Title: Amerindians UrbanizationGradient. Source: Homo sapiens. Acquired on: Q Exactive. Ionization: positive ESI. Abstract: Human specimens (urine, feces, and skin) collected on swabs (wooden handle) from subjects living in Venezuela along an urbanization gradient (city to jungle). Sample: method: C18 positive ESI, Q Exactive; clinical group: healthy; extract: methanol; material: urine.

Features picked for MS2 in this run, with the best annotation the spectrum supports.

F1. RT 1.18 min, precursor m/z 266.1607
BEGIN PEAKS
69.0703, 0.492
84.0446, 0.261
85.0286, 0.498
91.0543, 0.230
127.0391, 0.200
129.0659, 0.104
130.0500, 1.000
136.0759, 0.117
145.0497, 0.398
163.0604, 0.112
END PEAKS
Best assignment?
Fragment formulas: 145.0497 C6H9O4+, 91.0543 C7H7+, 85.0286 C4H5O2+, 69.0703 C5H9+. The ion is C11H24NO6+.

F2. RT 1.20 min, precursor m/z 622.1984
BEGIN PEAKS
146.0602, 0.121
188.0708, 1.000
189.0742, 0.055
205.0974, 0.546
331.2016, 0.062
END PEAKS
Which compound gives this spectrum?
No annotation.

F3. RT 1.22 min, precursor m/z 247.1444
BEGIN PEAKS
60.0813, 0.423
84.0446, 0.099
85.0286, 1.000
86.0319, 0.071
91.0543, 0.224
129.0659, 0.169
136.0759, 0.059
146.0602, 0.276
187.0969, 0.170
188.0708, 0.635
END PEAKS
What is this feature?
Fragment formulas: 188.0708 C11H10NO2+, 85.0286 C4H5O2+, 60.0813 C3H10N+. The ion is C14H19N2O2+.

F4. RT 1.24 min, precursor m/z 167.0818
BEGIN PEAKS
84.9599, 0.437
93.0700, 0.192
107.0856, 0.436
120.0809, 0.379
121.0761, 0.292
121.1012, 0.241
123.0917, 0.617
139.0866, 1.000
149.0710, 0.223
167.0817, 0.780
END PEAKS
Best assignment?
Assigned ions: 149.0710 C8H9N2O+, 139.0866 C7H11N2O+, 123.0917 C7H11N2+, 121.0761 C7H9N2+, 93.0700 C7H9+. Ion C8H11N2O2+, likely [M+H]+ of C8H10N2O2; structure open.

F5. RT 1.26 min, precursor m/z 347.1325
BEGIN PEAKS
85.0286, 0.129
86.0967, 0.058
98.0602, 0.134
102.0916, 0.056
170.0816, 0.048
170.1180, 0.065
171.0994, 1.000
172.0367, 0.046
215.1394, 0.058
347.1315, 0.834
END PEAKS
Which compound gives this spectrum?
Assigned ions: 171.0994 C7H16NaO3+, 85.0286 C4H5O2+. Ion C13H24NaO9+, likely [M+Na]+ of C13H24O9; structure open.

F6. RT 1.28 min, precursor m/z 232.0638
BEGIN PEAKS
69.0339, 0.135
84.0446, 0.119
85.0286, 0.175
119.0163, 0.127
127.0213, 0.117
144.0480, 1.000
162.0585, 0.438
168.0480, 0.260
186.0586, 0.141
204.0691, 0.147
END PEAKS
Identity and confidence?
The ion is C9H14NO4S+.
Ranked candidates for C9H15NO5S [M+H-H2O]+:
CC(=O)NC(CSCC(C)C(=O)O)C(=O)O, p=7%
CC(=O)NC(CSCCCC(=O)O)C(=O)O (in silico), p=3%
other, p=90%

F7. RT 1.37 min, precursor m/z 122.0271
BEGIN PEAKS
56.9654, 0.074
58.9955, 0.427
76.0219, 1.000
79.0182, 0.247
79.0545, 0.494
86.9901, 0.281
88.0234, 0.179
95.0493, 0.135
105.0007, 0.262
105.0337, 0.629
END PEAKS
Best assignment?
Fragment formulas: 105.0007 C3H5O2S+, 86.9901 C3H3OS+, 76.0219 C2H6NS+, 58.9955 C2H3S+. The ion is C3H8NO2S+. Class: Carboxylic acids and derivatives. Possibly formed in the source.

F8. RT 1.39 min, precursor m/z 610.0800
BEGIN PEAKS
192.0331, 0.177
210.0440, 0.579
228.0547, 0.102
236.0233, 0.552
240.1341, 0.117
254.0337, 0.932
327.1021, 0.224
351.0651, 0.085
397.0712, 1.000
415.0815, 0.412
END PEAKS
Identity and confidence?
No confident match or formula.

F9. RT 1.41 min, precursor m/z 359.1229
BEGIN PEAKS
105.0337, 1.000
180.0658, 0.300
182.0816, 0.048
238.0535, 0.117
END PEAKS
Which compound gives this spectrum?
Assigned ions: 182.0816 C9H12NO3+, 180.0658 C9H10NO3+, 105.0337 C7H5O+. The ion is C18H19N2O6+. Class: Benzene and substituted derivatives.
Ranked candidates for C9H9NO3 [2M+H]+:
Hippuric acid, O=C(O)CNC(=O)c1ccccc1, p=30%
other, p=70%

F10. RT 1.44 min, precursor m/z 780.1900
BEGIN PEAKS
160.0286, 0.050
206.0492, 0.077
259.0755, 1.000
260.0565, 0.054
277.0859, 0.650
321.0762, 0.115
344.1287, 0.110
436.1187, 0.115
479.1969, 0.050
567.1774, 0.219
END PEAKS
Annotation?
No confident match or formula.

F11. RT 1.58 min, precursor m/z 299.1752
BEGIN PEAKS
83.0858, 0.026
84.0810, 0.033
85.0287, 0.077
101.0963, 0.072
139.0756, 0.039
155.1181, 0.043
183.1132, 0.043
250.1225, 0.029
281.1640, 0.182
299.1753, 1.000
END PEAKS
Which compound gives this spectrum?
Assigned ions: 281.1640 C18H21N2O+, 101.0963 C6H13O+, 85.0287 C4H5O2+. Best ion formula, uncertain: C18H23N2O2+.

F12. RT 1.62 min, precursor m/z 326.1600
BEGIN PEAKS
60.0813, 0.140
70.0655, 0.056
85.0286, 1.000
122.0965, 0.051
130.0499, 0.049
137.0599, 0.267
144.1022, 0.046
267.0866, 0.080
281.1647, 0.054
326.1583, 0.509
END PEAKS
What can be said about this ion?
Fragments: 267.0866 C13H15O6+, 137.0599 C8H9O2+, 122.0965 C8H12N+, 85.0286 C4H5O2+, 70.0655 C4H8N+, 60.0813 C3H10N+. Ion C16H24NO6+, likely [M+H]+ of C16H23NO6; structure open.
Ranked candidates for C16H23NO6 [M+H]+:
COc1cc(CC(=O)OC(CC(=O)[O-])C[N+](C)(C)C)ccc1O (in silico), p=15%
other, p=85%

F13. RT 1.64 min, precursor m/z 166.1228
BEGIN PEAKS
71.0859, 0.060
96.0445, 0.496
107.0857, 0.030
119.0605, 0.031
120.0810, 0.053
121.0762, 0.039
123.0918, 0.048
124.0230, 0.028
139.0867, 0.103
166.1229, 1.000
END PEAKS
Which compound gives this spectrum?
Fragments: 96.0445 C5H6NO+, 71.0859 C5H11+. The ion is C10H16NO+.

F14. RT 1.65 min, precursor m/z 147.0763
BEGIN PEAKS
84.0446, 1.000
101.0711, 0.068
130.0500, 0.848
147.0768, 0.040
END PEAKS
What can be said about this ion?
Fragment formulas: 130.0500 C5H8NO3+, 101.0711 C4H9N2O+, 84.0446 C4H6NO+. The ion is C5H11N2O3+. Class: Carboxylic acids and derivatives. Possibly formed in the source.

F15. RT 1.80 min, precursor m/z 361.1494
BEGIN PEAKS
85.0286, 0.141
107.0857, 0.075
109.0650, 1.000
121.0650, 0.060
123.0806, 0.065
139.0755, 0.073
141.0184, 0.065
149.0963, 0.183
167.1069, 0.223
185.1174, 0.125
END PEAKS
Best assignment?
Main product ions: 167.1069 C10H15O2+, 149.0963 C10H13O+, 109.0650 C7H9O+. Ion C16H25O9+, likely [M+H]+ of C16H24O9; structure open.

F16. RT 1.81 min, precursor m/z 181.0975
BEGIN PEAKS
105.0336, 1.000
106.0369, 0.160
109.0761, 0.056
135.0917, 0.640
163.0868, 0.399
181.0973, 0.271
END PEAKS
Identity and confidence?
Main product ions: 163.0868 C9H11N2O+, 135.0917 C8H11N2+, 109.0761 C6H9N2+, 105.0336 C7H5O+. The ion is C9H13N2O2+.

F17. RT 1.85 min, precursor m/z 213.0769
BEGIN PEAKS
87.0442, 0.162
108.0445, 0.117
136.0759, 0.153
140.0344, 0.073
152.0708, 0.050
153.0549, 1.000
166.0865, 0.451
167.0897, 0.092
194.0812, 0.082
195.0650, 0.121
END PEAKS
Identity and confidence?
Fragment formulas: 195.0650 C10H11O4+, 153.0549 C8H9O3+, 87.0442 C4H7O2+. Ion C10H13O5+, likely [M+H]+ of C10H12O5; structure open. Class: Phenylpropanoic acids.

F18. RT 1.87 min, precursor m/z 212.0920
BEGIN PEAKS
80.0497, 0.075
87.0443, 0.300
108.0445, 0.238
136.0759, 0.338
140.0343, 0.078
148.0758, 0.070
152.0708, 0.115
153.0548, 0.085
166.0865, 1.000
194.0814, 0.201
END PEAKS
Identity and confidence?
Fragments: 166.0865 C9H12NO2+, 136.0759 C8H10NO+, 87.0443 C4H7O2+. Ion C10H14NO4+, likely [M+H]+ of C10H13NO4; structure open.

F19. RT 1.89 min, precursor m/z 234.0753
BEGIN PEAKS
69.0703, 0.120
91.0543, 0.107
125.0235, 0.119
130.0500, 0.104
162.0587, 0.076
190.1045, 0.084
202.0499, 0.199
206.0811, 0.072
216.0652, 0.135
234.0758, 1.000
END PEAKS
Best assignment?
Peaks explained: 216.0652 C12H10NO3+, 202.0499 C11H8NO3+. Ion C12H12NO4+; neutral C12H11NO4, RDBE 8; structure open.

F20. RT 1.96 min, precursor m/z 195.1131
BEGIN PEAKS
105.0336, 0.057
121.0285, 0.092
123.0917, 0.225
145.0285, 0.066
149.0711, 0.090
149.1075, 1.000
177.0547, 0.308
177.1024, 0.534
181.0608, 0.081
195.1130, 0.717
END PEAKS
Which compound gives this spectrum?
Fragment formulas: 177.1024 C10H13N2O+, 149.1075 C9H13N2+, 123.0917 C7H11N2+. Ion C10H15N2O2+, likely [M+H]+ of C10H14N2O2; structure open.

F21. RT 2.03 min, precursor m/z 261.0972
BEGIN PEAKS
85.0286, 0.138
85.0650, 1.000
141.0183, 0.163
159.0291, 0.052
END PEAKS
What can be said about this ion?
Fragments: 141.0183 C6H5O4+, 85.0650 C5H9O+, 85.0286 C4H5O2+. The ion is C11H17O7+.

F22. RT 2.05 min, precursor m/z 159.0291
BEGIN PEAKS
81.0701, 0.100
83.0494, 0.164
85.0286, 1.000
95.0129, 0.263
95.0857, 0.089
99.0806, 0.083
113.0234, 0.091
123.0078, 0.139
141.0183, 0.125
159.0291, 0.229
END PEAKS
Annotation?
Fragments: 95.0129 C5H3O2+, 85.0286 C4H5O2+. The ion is C6H7O5+.

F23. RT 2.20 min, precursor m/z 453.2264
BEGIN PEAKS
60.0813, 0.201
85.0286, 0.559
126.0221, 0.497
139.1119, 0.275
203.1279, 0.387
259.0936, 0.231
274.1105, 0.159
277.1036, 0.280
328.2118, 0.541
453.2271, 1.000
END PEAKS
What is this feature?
Fragments: 328.2118 C17H30NO5+, 203.1279 C10H19O4+, 126.0221 C2H8NO3S+, 85.0286 C4H5O2+. Ion C19H37N2O8S+, likely [M+H]+ of C19H36N2O8S; structure open. Class: Fatty Acyls.
Ranked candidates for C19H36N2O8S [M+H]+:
C[N+](C)(C)CC(CC(=O)[O-])OC(=O)CCCCCCCCC(=O)NCCS(=O)(=O)O (in silico), p=11%
CCCCCCCC(C(=O)NCCS(=O)(=O)O)C(=O)OC(CC(=O)[O-])C[N+](C)(C)C (in silico), p=4%
other, p=85%

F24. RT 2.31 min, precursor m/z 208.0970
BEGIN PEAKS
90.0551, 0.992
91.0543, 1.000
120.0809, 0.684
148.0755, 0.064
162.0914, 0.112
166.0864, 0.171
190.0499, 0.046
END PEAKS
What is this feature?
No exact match. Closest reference: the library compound, O=C(Cc1ccccc1)NC(Cc1ccccc1)C(=O)O ([M+H]+ 284.1281), shifted by -76.0313 (-C6H4). Likely C11H13NO3, observed as [M+H]+. Treat the relationship as a lead only.

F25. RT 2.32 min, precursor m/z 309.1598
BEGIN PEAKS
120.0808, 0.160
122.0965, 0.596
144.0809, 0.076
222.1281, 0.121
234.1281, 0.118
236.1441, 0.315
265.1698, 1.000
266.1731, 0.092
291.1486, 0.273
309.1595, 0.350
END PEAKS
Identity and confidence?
Assigned ions: 291.1486 C19H19N2O+, 265.1698 C18H21N2+, 236.1441 C17H18N+, 122.0965 C8H12N+. The ion is C19H21N2O2+.

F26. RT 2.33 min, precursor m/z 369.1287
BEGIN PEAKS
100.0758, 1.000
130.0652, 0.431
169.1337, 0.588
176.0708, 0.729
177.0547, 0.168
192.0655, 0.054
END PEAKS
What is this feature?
Fragments: 192.0655 C10H10NO3+, 177.0547 C10H9O3+, 176.0708 C10H10NO2+, 169.1337 C9H17N2O+, 130.0652 C9H8N+, 100.0758 C5H10NO+. Ion C16H21N2O8+, likely [M+NH4]+ of C16H17NO8; structure open.
Ranked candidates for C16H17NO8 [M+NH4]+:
Indolylacetylglucuronide, O=C(Cc1c[nH]c2ccccc12)OC1OC(C(=O)O)C(O)C(O)C1O, p=10%
O=C(O)Cc1cn(C2OC(C(=O)O)C(O)C(O)C2O)c2ccccc12 (in silico), p=4%
other, p=86%

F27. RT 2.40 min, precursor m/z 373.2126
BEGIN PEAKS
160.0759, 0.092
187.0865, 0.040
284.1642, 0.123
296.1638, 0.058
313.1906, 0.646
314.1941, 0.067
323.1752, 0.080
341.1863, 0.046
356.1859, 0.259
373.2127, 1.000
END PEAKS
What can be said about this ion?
Assigned ions: 356.1859 C21H26NO4+, 313.1906 C19H25N2O2+, 284.1642 C18H22NO2+. The ion is C21H29N2O4+.

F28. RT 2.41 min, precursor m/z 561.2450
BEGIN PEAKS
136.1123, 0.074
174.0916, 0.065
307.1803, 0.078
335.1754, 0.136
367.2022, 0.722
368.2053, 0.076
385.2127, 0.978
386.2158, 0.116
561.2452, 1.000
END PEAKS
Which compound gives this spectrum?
Assigned ions: 385.2127 C22H29N2O4+, 367.2022 C22H27N2O3+, 335.1754 C21H23N2O2+. The ion is C28H37N2O10+.

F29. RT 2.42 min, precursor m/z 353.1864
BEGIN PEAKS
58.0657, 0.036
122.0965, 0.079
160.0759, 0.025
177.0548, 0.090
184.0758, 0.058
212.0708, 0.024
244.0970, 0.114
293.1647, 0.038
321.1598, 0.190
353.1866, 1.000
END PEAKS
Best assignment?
Fragment formulas: 321.1598 C20H21N2O2+, 244.0970 C14H14NO3+, 184.0758 C12H10NO+, 122.0965 C8H12N+. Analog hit: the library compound | COC(=O)C12CC3CC(C(C)O)C1N(CCc1c2[nH]c2ccccc12)C3 | [M+H-H2O]+ | delta +15.9949 | +O. Ion formula C21H25N2O3+. Likely change: an extra oxygen (hydroxylated or oxidized form). Treat the relationship as a lead only.

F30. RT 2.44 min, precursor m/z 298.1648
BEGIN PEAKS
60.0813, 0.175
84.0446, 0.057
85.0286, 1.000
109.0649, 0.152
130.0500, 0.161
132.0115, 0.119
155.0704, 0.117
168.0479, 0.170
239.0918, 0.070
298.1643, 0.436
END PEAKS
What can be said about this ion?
The ion is C15H24NO5+. Another ion of the same compound would help confirm this.

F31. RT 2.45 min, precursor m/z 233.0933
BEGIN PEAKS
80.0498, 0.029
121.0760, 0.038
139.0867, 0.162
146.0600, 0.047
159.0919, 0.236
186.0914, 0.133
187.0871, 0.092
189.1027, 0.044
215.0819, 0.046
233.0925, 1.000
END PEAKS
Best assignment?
Assigned ions: 187.0871 C11H11N2O+, 159.0919 C10H11N2+, 146.0600 C9H8NO+. Ion C12H13N2O3+, likely [M+H]+ of C12H12N2O3; structure open. Class: Furans.

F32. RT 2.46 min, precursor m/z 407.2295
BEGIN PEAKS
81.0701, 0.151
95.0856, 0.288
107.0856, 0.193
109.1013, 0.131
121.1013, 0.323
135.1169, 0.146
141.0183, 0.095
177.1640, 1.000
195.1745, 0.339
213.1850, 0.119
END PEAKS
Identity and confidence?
Assigned ions: 195.1745 C13H23O+, 177.1640 C13H21+. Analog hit: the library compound | CC(O)CCC1C(COC2OC(CO)C(O)C(O)C2O)CC(O)CC1(C)C | [M+H]+ | delta +13.9793 | +O -H2. Ion C19H35O9+, neutral C19H34O9. Probably CH2 oxidized to a carbonyl; the site is not known. The scaffold is a hypothesis.

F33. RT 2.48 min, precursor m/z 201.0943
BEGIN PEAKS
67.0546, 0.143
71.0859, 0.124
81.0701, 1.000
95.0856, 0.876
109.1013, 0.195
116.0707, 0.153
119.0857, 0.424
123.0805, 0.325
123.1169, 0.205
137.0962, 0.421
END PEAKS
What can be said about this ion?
Main product ions: 137.0962 C9H13O+, 123.1169 C9H15+, 123.0805 C8H11O+, 119.0857 C9H11+, 95.0856 C7H11+, 81.0701 C6H9+. The ion is C10H17O2S+.

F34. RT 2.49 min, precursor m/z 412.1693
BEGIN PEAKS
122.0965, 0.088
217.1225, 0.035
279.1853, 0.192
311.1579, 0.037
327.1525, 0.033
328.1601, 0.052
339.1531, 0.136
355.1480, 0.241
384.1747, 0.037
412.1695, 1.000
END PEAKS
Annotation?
Fragments: 355.1480 C20H23N2O2S+, 279.1853 C19H23N2+. Ion C22H26N3O3S+; neutral C22H25N3O3S, RDBE 12; structure open.

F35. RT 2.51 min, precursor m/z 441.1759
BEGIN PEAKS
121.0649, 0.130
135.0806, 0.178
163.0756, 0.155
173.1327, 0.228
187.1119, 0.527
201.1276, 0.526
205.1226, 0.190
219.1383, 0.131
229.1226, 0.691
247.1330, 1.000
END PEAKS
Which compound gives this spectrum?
Assigned ions: 247.1330 C15H19O3+, 229.1226 C15H17O2+. Ion C21H29O10+, likely [M+H]+ of C21H28O10; structure open.

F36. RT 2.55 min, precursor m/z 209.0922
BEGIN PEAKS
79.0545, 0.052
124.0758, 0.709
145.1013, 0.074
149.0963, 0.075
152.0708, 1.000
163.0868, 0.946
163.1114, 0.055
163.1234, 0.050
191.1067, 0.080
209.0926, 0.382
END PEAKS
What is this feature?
Fragment formulas: 163.0868 C9H11N2O+, 152.0708 C8H10NO2+, 124.0758 C7H10NO+, 79.0545 C6H7+. Ion C10H13N2O3+, likely [M+H]+ of C10H12N2O3; structure open. Class: Carboxylic acids and derivatives.
Ranked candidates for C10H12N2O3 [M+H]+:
2-[(4-ethylpyridine-2-carbonyl)amino]acetic acid, CCc1ccnc(C(=O)NCC(=O)O)c1, p=9%
CCc1ccc(C(=O)NCC(=O)O)nc1 (in silico), p=3%
other, p=88%

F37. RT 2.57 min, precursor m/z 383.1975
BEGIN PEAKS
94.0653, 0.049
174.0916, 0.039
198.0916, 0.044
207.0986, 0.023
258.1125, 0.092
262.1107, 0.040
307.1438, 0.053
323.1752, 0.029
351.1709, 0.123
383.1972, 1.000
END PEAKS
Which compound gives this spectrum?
The ion is C22H27N2O4+.

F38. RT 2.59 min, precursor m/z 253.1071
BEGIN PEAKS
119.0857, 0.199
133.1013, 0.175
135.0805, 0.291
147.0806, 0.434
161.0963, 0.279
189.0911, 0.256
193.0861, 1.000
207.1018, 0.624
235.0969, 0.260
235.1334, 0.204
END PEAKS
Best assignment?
Assigned ions: 235.0969 C13H15O4+, 207.1018 C12H15O3+, 193.0861 C11H13O3+, 161.0963 C11H13O+, 147.0806 C10H11O+, 135.0805 C9H11O+. Ion C13H17O5+, likely [M+H]+ of C13H16O5; structure open.
